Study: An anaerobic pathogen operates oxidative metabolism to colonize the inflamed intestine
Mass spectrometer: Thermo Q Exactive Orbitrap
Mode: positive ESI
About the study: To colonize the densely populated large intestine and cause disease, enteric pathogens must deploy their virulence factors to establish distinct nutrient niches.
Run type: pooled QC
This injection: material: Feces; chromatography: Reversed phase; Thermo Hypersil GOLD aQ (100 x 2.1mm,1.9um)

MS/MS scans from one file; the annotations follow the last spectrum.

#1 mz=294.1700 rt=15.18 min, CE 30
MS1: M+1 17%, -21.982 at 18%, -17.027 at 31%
277.1434 ... 100.00 = C16H21O4+ (NH3 lost), 259.1333 ... 47.14 = C16H19O3+ (H2O + NH3 lost), 241.1216 ... 13.81 = C16H17O2+ (2 H2O + NH3 lost), 231.1382 ... 40.41 = C15H19O2+ (CH5NO2 lost), 217.1221 ... 7.02 = C14H17O2+ (C2H7NO2 lost), 215.1065 ... 8.39 = C14H15O2+ (C2H9NO2 lost), 203.1077 ... 4.95 = C13H15O2+ (C3H9NO2 lost), 189.1270 ... 3.88, 189.0909 ... 5.05 = C12H13O2+ (C4H11NO2 lost), 165.0912 ... 8.32 = C10H13O2+ (C6H11NO2 lost), 150.0690 ... 2.75, 123.9406 ... 9.21, 120.8424 ... 2.94
#2 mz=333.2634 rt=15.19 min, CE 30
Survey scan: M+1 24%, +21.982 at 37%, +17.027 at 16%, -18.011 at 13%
315.1964 ... 5.65, 297.2427 ... 9.76 = C18H33O3+ (2 H2O lost), 279.2317 ... 100.00 = C18H31O2+ (3 H2O lost), 201.1479 ... 7.21 = C11H21O3+ (C7H16O2 lost), 187.1331 ... 8.54 = C10H19O3+ (C8H18O2 lost), 183.1387 ... 11.40 = C11H19O2+ (C7H18O3 lost), 169.1214 ... 6.60, 153.1274 ... 6.27 = C10H17O+ (C8H20O4 lost), 149.1328 ... 8.07 = C11H17+ (C7H20O5 lost), 135.1174 ... 8.40 = C10H15+ (C8H22O5 lost), 133.1010 ... 11.16 = C10H13+, 127.1122 ... 6.74 = C8H15O+, 123.1171 ... 9.45 = C9H15+, 121.1016 ... 11.44 = C9H13+, 113.0962 ... 8.98 = C7H13O+, 109.9026 ... 6.97, 109.1015 ... 16.56 = C8H13+, 107.9665 ... 9.71, 107.0857 ... 5.73 = C8H11+, 97.0649 ... 5.40 = C6H9O+, 95.0858 ... 28.05 = C7H11+, 93.0769 ... 5.26, 93.0702 ... 11.51 = C7H9+, 85.1018 ... 10.50 = C6H13+, 85.0653 ... 8.04 = C5H9O+, 81.0704 ... 22.61 = C6H9+, 79.0545 ... 6.55 = C6H7+, 69.0701 ... 11.78 = C5H9+, 67.0544 ... 19.91 = C5H7+, 57.0702 ... 18.75 = C4H9+
#3 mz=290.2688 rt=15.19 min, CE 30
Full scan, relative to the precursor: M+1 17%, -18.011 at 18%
290.2690 ... 100.00 = precursor, 272.2583 ... 1.68 = C16H34NO2+ (H2O lost), 242.2479 ... 27.39 = C15H32NO+ (CH4O2 lost), 122.0812 ... 3.99 = C4H12NO3+ (C12H24 lost), 118.0862 ... 1.92 = C5H12NO2+ (C11H24O lost), 88.0762 ... 3.11 = C4H10NO+, 86.0605 ... 0.92, 85.1014 ... 0.59, 74.0601 ... 4.39 = C3H8NO+, 71.0855 ... 1.33 = C5H11+, 60.0447 ... 0.83, 58.0654 ... 3.43 = C3H8N+, 57.0702 ... 2.56 = C4H9+, 56.0498 ... 3.70 = C3H6N+
#4 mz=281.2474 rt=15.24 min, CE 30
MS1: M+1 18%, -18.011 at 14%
281.2478 ... 74.51 = precursor, 263.2368 ... 77.69 = C18H31O+ (H2O lost), 245.2266 ... 67.14 = C18H29+ (2 H2O lost), 193.1591 ... 10.41 = C13H21O+ (C5H12O lost), 189.1638 ... 15.09, 179.1435 ... 15.26 = C12H19O+ (C6H14O lost), 175.1485 ... 15.23, 165.1272 ... 12.68 = C11H17O+ (C7H16O lost), 163.1481 ... 13.59 = C12H19+ (C6H14O2 lost), 161.1322 ... 16.86, 151.1123 ... 13.51 = C10H15O+ (C8H18O lost), 149.1329 ... 21.51 = C11H17+ (C7H16O2 lost), 147.1172 ... 21.47 = C11H15+ (C7H18O2 lost), 137.0966 ... 12.45 = C9H13O+ (C9H20O lost), 135.1172 ... 21.80 = C10H15+ (C8H18O2 lost), 133.1011 ... 24.39 = C10H13+ (C8H20O2 lost), 125.1329 ... 14.09 = C9H17+ (C9H16O2 lost), 123.1167 ... 18.88 = C9H15+ (C9H18O2 lost), 121.1012 ... 30.79 = C9H13+ (C9H20O2 lost), 119.0855 ... 17.85 = C9H11+ (C9H22O2 lost), 111.1168 ... 38.75 = C8H15+ (C10H18O2 lost), 111.0806 ... 12.25 = C7H11O+ (C11H22O lost), 109.1013 ... 37.74 = C8H13+ (C10H20O2 lost), 107.0854 ... 16.30 = C8H11+ (C10H22O2 lost), 105.0701 ... 14.10 = C8H9+ (C10H24O2 lost), 97.1014 ... 92.43 = C7H13+ (C11H20O2 lost), 97.0648 ... 15.60 = C6H9O+ (C12H24O lost), 95.0858 ... 52.25 = C7H11+ (C11H22O2 lost), 93.0704 ... 17.38 = C7H9+ (C11H24O2 lost), 83.0860 ... 80.57 = C6H11+ (C12H22O2 lost), 81.0704 ... 57.08 = C6H9+, 71.0856 ... 15.65 = C5H11+, 69.0700 ... 100.00 = C5H9+, 67.0542 ... 29.96 = C5H7+, 57.0702 ... 37.62 = C4H9+, 55.0546 ... 50.05 = C4H7+
#5 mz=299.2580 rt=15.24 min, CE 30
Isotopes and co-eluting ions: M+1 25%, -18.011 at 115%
281.2471 ... 49.90 = C18H33O2+ (H2O lost), 263.2372 ... 73.14 = C18H31O+ (2 H2O lost), 245.2270 ... 53.08 = C18H29+ (3 H2O lost), 208.7677 ... 9.69, 193.1589 ... 11.43, 189.1648 ... 11.09, 181.1592 ... 11.05 = C12H21O+ (C6H14O2 lost), 179.1427 ... 12.65, 175.1488 ... 18.79, 167.1445 ... 9.61, 165.1278 ... 13.31, 163.1487 ... 17.26 = C12H19+ (C6H16O3 lost), 161.1332 ... 14.99 = C12H17+ (C6H18O3 lost), 151.1120 ... 11.10 = C10H15O+ (C8H20O2 lost), 149.1325 ... 31.69 = C11H17+ (C7H18O3 lost), 147.1169 ... 19.24 = C11H15+ (C7H20O3 lost), 135.1169 ... 20.46 = C10H15+ (C8H20O3 lost), 133.1014 ... 19.91 = C10H13+ (C8H22O3 lost), 125.1327 ... 12.84 = C9H17+ (C9H18O3 lost), 123.1171 ... 17.08 = C9H15+ (C9H20O3 lost), 121.1012 ... 30.74 = C9H13+ (C9H22O3 lost), 119.0857 ... 13.42 = C9H11+ (C9H24O3 lost), 111.1168 ... 40.41 = C8H15+ (C10H20O3 lost), 109.1012 ... 41.55 = C8H13+ (C10H22O3 lost), 107.0856 ... 18.76 = C8H11+ (C10H24O3 lost), 97.1015 ... 92.53 = C7H13+, 97.0651 ... 14.92 = C6H9O+, 95.0858 ... 63.96 = C7H11+, 93.0701 ... 12.49 = C7H9+, 83.0861 ... 92.33 = C6H11+, 81.0704 ... 55.27 = C6H9+, 71.0856 ... 14.50 = C5H11+, 69.0700 ... 100.00 = C5H9+, 67.0544 ... 32.35 = C5H7+, 57.0702 ... 32.20 = C4H9+, 55.0545 ... 42.07 = C4H7+
#6 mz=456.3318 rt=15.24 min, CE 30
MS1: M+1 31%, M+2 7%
456.3322 ... 100.00 = precursor, 393.1687 ... 6.01, 367.8150 ... 5.53, 224.1952 ... 5.03, 135.1171 ... 5.82 = C10H15+, 132.0662 ... 5.24 = C5H10NO3+, 121.1016 ... 5.26 = C9H13+, 85.0287 ... 30.15 = C4H5O2+, 60.0810 ... 5.61 = C3H10N+, 55.0545 ... 5.88 = C4H7+
#7 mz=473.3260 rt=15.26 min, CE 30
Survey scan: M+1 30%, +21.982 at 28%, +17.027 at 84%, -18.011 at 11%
473.3275 ... 100.00 = precursor, 467.7018 ... 5.90, 455.3162 ... 46.95 = C29H43O4+ (H2O lost), 437.3043 ... 40.53 = C29H41O3+ (2 H2O lost), 427.3209 ... 51.51 = C28H43O3+ (CH2O2 lost), 409.3106 ... 35.55 = C28H41O2+ (CH2O2 + H2O lost), 391.2988 ... 10.98 = C28H39O+ (CH6O4 lost), 330.8813 ... 6.95, 233.1533 ... 6.96 = C15H21O2+, 217.1589 ... 13.23 = C15H21O+, 209.8068 ... 13.21, 209.7883 ... 7.34, 201.1637 ... 8.29 = C15H21+, 199.1482 ... 7.40 = C15H19+, 191.1434 ... 9.81 = C13H19O+, 187.1480 ... 15.12 = C14H19+, 185.1331 ... 18.30 = C14H17+, 173.1327 ... 6.43 = C13H17+, 159.1179 ... 12.16 = C12H15+, 149.1323 ... 6.93 = C11H17+, 149.0965 ... 21.41 = C10H13O+, 147.1169 ... 10.66 = C11H15+, 133.1014 ... 8.12 = C10H13+, 119.0852 ... 8.78 = C9H11+, 95.0860 ... 9.11 = C7H11+, 61.9508 ... 5.53, 57.0701 ... 11.35 = C4H9+
#8 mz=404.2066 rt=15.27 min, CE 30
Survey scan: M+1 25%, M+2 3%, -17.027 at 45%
387.1801 ... 9.23 = C22H27O6+ (NH3 lost), 267.1228 ... 8.31 = C14H19O5+ (C8H11NO lost), 209.0375 ... 2.75, 147.0651 ... 7.43 = C6H11O4+, 129.0548 ... 6.18 = C6H9O3+, 121.0648 ... 42.11 = C8H9O+, 119.0489 ... 2.28, 111.0440 ... 3.17, 105.0699 ... 100.00 = C8H9+, 93.0701 ... 4.24 = C7H9+, 85.0289 ... 2.98, 83.0497 ... 2.00, 81.0340 ... 2.21, 69.0336 ... 9.70 = C4H5O+
#9 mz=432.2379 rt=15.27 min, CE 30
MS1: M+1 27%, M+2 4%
432.2392 ... 3.67 = precursor, 387.1799 ... 19.81 = C22H27O6+ (C2H7N lost), 267.1227 ... 10.78 = C14H19O5+ (C10H15NO lost), 147.0651 ... 4.88 = C6H11O4+, 129.0551 ... 4.31 = C6H9O3+, 121.0648 ... 27.44 = C8H9O+, 119.0492 ... 2.53, 105.0699 ... 100.00 = C8H9+, 93.0702 ... 2.81, 69.0336 ... 7.40 = C4H5O+
#10 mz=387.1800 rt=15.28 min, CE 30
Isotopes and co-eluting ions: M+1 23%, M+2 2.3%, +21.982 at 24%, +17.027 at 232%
121.0648 ... 6.67 = C8H9O+, 105.0699 ... 100.00 = C8H9+
#11 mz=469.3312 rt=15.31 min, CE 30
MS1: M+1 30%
469.3341 ... 100.00 = precursor, 336.6772 ... 19.09, 228.7557 ... 17.07, 219.1372 ... 25.20 = C14H19O2+, 217.1951 ... 18.36 = C16H25+, 212.7769 ... 15.80, 203.1798 ... 44.31 = C15H23+, 191.1791 ... 37.70 = C14H23+, 187.1483 ... 23.95 = C14H19+, 177.9902 ... 16.32, 173.1327 ... 21.22 = C13H17+, 140.1748 ... 16.17, 135.1174 ... 19.81 = C10H15+, 133.1011 ... 15.12 = C10H13+, 123.1174 ... 18.99 = C9H15+, 95.0860 ... 22.46 = C7H11+, 50.9232 ... 17.86
#12 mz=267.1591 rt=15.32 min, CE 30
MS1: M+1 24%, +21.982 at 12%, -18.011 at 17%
267.1628 ... 14.47, 249.1857 ... 27.00, 221.1537 ... 100.00 = C14H21O2+ (CH2O2 lost), 211.9159 ... 13.32, 139.0757 ... 19.92 = C8H11O2+ (C7H12O2 lost), 137.0606 ... 12.19 = C8H9O2+ (C7H14O2 lost), 109.1011 ... 14.62 = C8H13+ (C7H10O4 lost), 107.9391 ... 9.55, 107.0850 ... 9.88 = C8H11+ (C7H12O4 lost), 97.1016 ... 10.80 = C7H13+ (C8H10O4 lost), 95.0857 ... 22.60 = C7H11+ (C8H12O4 lost), 83.0859 ... 10.37 = C6H11+ (C9H12O4 lost), 81.0706 ... 16.88 = C6H9+ (C9H14O4 lost), 60.9119 ... 8.10
#13 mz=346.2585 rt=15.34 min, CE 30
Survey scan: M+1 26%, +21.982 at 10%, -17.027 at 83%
334.8801 ... 13.67, 311.2208 ... 66.65, 293.2113 ... 100.00 = C18H29O3+ (2 H2O + NH3 lost), 275.2001 ... 97.80 = C18H27O2+ (H9NO3 lost), 238.1104 ... 13.10, 173.1175 ... 17.68 = C9H17O3+ (C9H19NO2 lost), 112.9672 ... 11.36, 109.1011 ... 17.86 = C8H13+, 107.9665 ... 28.20
#14 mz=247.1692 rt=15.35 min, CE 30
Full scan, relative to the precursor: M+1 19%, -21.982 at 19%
247.1691 ... 100.00 = precursor, 239.9024 ... 13.81, 229.1592 ... 26.66 = C16H21O+ (H2O lost), 208.9014 ... 42.55, 205.1231 ... 33.62 = C13H17O2+ (C3H6 lost), 187.1486 ... 15.94 = C14H19+ (C2H4O2 lost), 151.0754 ... 73.39 = C9H11O2+ (C7H12 lost), 107.9668 ... 15.09
#15 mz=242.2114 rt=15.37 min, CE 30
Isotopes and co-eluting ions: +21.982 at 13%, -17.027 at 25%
242.2113 ... 100.00 = precursor, 225.1850 ... 12.59 = C14H25O2+ (NH3 lost), 214.2166 ... 61.96 = C13H28NO+ (CO lost), 210.0627 ... 9.60, 207.1735 ... 24.27 = C14H23O+ (H2O + NH3 lost), 198.2215 ... 46.22 = C13H28N+ (CO2 lost), 189.1631 ... 35.45 = C14H21+ (2 H2O + NH3 lost), 179.1427 ... 26.29 = C12H19O+ (C2H9NO lost), 125.0960 ... 8.69 = C8H13O+ (C6H15NO lost), 121.1013 ... 46.31 = C9H13+ (C5H15NO2 lost), 109.1010 ... 23.88 = C8H13+ (C6H15NO2 lost), 97.1011 ... 26.20 = C7H13+ (C7H15NO2 lost), 95.0856 ... 40.62 = C7H11+ (C7H17NO2 lost), 83.0859 ... 26.00 = C6H11+ (C8H17NO2 lost), 81.0702 ... 22.30 = C6H9+ (C8H19NO2 lost), 69.0698 ... 20.46 = C5H9+ (C9H19NO2 lost), 67.0541 ... 17.96 = C5H7+ (C9H21NO2 lost), 55.0545 ... 15.81 = C4H7+ (C10H21NO2 lost)
#16 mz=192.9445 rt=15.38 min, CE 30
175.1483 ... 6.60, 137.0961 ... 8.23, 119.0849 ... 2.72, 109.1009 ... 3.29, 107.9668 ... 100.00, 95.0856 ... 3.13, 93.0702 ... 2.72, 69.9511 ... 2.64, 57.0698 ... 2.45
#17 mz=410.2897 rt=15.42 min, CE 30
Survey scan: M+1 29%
410.2902 ... 100.00 = precursor, 290.1854 ... 1.92, 189.1637 ... 8.15 = C14H21+, 168.8987 ... 1.80, 149.1888 ... 1.74, 133.1015 ... 4.24 = C10H13+, 119.0854 ... 6.48 = C9H11+, 109.1009 ... 7.92 = C8H13+, 99.0800 ... 2.10 = C6H11O+, 93.0699 ... 3.28 = C7H9+, 91.0545 ... 2.44 = C7H7+, 85.0287 ... 5.09 = C4H5O2+, 81.0701 ... 3.63 = C6H9+, 71.0854 ... 2.47 = C5H11+, 67.0544 ... 9.64 = C5H7+, 60.0808 ... 5.52 = C3H10N+
#18 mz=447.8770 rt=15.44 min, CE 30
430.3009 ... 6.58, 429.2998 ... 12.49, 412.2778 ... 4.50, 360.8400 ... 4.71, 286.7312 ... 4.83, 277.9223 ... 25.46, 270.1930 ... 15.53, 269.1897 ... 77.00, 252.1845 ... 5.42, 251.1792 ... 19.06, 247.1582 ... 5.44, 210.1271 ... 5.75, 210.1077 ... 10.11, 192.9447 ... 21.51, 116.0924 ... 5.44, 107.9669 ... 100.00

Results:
1 (294.1700): The ion is C16H24NO4+.
2 (333.2634): The ion is C18H37O5+.
3 (290.2688): The ion is C16H36NO3+. Confidence 0.99.
4 (281.2474): The ion is C18H33O2+. Possibly formed in the source. May be an in-source fragment of 5.
5 (299.2580): The ion is C18H35O3+. Confidence 1.00.
6 (456.3318): [M+H]+ of CAR 18:2;O2, C25H45NO6 (rule-based lipid annotation).
7 (473.3260): The ion is C29H45O5+. Confidence 1.00.
8 (404.2066): Likely formula C22H26O6 ([M+NH4]+, ion C22H30NO6+). Confidence 0.97.
Chance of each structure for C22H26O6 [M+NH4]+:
- Cc1ccc(C2OC3COC(c4ccc(C)cc4)OC3C(C(O)CO)O2)cc1 0.47
- Cc1ccc(C2OCC(C(O)C(O)C3COC(c4ccc(C)cc4)O3)O2)cc1 0.09
- Cc1ccccc1C1OC2COC(c3ccccc3C)OC2C(C(O)CO)O1 0.04
- Cc1ccc(C2OCC(C3OC(c4ccc(C)cc4)OC3C(O)CO)O2)cc1 0.03
- none of these 0.37
9 (432.2379): Ion formula probably C24H34NO6+. Confidence 0.85.
10 (387.1800): The ion is C22H27O6+.
11 (469.3312): The ion is C30H45O4+. Confidence 0.97.
12 (267.1591): The ion is C15H23O4+. Confidence 0.99.
13 (346.2585): Likely formula C18H32O5 ([M+NH4]+, ion C18H36NO5+). Confidence 0.97.
14 (247.1692): The ion is C16H23O2+. Confidence 0.95.
15 (242.2114): The ion is C14H28NO2+. Confidence 0.99.
16 (192.9445): No annotation.
17 (410.2897): Lipid: CAR 16:3;O (C23H39NO5, [M+H]+). Only the carbons, unsaturation and extra oxygens of the chain are known.
18 (447.8770): Not annotated.
